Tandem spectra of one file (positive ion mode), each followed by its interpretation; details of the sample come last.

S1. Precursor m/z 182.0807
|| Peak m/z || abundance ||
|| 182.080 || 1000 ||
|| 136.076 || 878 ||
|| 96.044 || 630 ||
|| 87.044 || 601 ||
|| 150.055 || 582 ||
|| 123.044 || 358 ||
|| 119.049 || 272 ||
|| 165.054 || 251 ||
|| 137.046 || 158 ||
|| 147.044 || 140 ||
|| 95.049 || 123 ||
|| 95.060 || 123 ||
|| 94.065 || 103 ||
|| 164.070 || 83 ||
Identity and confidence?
Ion C9H12NO3+, likely [M+H]+ of C9H11NO3; structure open. Observed at 64 s.
Possible structures for C9H11NO3 [M+H]+ (probability): Tyrosine, NC(Cc1ccc(O)cc1)C(=O)O: 0.10; other: 0.90
Peak assignments: 87.044 C4H7O2+ (C5H5NO lost); 94.065 C6H8N+ (C3H4O3 lost); 95.049 C6H7O+ (C3H5NO2 lost); 96.044 C5H6NO+ (C4H6O2 lost); 119.049 C8H7O+ (CH5NO2 lost); 123.044 C7H7O2+ (C2H5NO lost); 136.076 C8H10NO+ (CH2O2 lost); 147.044 C9H7O2+ (H2O + NH3 lost); 150.055 C8H8NO2+ (CH4O lost); 164.070 C9H10NO2+ (H2O lost); 165.054 C9H9O3+ (NH3 lost); 182.080 C9H12NO3+ (precursor)

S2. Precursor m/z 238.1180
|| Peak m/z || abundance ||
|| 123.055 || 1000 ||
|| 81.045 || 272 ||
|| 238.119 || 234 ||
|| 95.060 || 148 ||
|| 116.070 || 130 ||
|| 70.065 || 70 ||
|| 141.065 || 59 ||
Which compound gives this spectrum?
Ion C11H16N3O3+, likely [M+H]+ of C11H15N3O3; structure open. Observed at 65 s.
Possible structures for C11H15N3O3 [M+H]+ (probability): O=C(O)C1CCCN1C(=O)CCc1c[nH]cn1 (in silico): 0.21; other: 0.79
Peak assignments: 70.065 C4H8N+; 81.045 C4H5N2+; 95.060 C5H7N2+; 116.070 C5H10NO2+; 123.055 C6H7N2O+; 141.065 C6H9N2O2+ (C5H7NO lost); 238.119 C11H16N3O3+ (precursor)

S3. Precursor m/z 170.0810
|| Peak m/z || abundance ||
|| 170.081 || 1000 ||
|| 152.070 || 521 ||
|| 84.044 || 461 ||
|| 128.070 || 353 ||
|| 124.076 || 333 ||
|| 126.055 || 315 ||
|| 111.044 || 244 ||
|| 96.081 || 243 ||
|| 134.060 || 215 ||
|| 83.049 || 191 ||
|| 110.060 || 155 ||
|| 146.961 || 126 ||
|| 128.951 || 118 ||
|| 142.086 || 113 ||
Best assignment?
The ion is C8H12NO3+. Possibly formed in the source. Observed at 65 s.
Peak assignments: 83.049 C5H7O+ (C3H5NO2 lost); 84.044 C4H6NO+ (C4H6O2 lost); 96.081 C6H10N+ (C2H2O3 lost); 110.060 C6H8NO+ (C2H4O2 lost); 111.044 C6H7O2+ (C2H5NO lost); 124.076 C7H10NO+ (CH2O2 lost); 126.055 C6H8NO2+ (C2H4O lost); 128.070 C6H10NO2+ (C2H2O lost); 134.060 C8H8NO+ (2 H2O lost); 142.086 C7H12NO2+ (CO lost); 152.070 C8H10NO2+ (H2O lost); 170.081 C8H12NO3+ (precursor)

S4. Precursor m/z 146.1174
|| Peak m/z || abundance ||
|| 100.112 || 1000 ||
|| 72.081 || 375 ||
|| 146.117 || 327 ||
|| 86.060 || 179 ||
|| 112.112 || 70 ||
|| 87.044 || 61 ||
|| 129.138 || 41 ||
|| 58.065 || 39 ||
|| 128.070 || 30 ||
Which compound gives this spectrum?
The ion is C7H16NO2+. Class: Carboxylic acids and derivatives. Observed at 66 s.
Peak assignments: 72.081 C4H10N+ (C3H6O2 lost); 86.060 C4H8NO+ (C3H8O lost); 87.044 C4H7O2+ (C3H9N lost); 100.112 C6H14N+ (CH2O2 lost); 146.117 C7H16NO2+ (precursor)

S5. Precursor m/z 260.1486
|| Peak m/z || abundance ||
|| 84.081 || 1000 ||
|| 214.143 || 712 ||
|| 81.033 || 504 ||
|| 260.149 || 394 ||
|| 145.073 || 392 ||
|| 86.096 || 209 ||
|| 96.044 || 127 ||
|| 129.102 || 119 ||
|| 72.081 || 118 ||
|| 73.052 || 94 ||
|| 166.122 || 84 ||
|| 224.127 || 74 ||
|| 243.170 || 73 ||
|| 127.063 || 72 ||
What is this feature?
The ion is C12H22NO5+. Class: Carboxylic acids and derivatives. Observed at 66 s.
Peak assignments: 72.081 C4H10N+; 81.033 C5H5O+; 84.081 C5H10N+; 86.096 C5H12N+; 96.044 C5H6NO+; 166.122 C10H16NO+ (C2H6O4 lost); 214.143 C11H20NO3+ (CH2O2 lost); 224.127 C12H18NO3+ (2 H2O lost); 260.149 C12H22NO5+ (precursor)

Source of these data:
Sample origin: Mus musculus
Acquired on: Q Exactive
Study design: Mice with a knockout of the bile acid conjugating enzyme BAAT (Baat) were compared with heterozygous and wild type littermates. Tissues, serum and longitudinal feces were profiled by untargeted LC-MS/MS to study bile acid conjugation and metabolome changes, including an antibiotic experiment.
Material: feces
Genotype: heterozygous Baat knockout
Extract: 70% methanol
Study: BAAT knockout mouse metabolome
